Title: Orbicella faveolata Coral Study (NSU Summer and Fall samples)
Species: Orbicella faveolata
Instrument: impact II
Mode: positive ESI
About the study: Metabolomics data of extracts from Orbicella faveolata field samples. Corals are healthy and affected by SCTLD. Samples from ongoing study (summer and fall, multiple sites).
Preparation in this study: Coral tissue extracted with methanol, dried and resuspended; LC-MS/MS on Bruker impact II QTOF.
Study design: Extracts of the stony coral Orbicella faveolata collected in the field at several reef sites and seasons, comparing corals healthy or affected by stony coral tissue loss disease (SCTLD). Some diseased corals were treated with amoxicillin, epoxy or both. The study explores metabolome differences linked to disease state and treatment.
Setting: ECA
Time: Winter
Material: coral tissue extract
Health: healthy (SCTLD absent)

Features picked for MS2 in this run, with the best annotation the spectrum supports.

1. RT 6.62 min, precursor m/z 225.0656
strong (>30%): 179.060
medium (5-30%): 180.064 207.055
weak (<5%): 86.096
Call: C13H8N2O2, seen as [M+H]+; assigned to phenazine-1-carboxylic acid, O=C(O)c1cccc2nc3ccccc3nc12.
Candidates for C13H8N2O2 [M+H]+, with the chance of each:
- 93% phenazine-1-carboxylic acid, O=C(O)c1cccc2nc3ccccc3nc12
- 7% not listed
Peaks:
- 179.060: C12H7N2+ (loss of CH2O2)
- 207.055: C13H7N2O+ (loss of H2O)

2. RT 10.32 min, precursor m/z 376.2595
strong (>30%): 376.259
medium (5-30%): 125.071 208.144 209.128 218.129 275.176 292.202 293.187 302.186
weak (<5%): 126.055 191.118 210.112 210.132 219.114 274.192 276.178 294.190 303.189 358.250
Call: The ion is C21H34N3O3+. Class: Benzene and substituted derivatives.
Peaks:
- 125.071: C6H9N2O+
- 126.055: C6H8NO2+
- 191.118: C11H15N2O+
- 208.144: C11H18N3O+
- 209.128: C11H17N2O2+
- 210.112: C11H16NO3+
- 218.129: C12H16N3O+
- 274.192: C16H24N3O+
- 275.176: C16H23N2O2+
- 292.202: C16H26N3O2+ (loss of C5H8O)
- 293.187: C16H25N2O3+ (loss of C5H9N)
- 302.186: C17H24N3O2+ (loss of C4H10O)
- 376.259: C21H34N3O3+ precursor

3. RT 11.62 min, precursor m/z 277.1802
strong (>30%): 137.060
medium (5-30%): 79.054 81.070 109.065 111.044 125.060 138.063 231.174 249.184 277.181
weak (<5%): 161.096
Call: The ion is C17H25O3+.
Peaks:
- 79.054: C6H7+
- 81.070: C6H9+
- 109.065: C7H9O+
- 111.044: C6H7O2+
- 125.060: C7H9O2+
- 137.060: C8H9O2+
- 161.096: C11H13O+
- 231.174: C16H23O+ (loss of CH2O2)
- 249.184: C16H25O2+ (loss of CO)
- 277.181: C17H25O3+ precursor
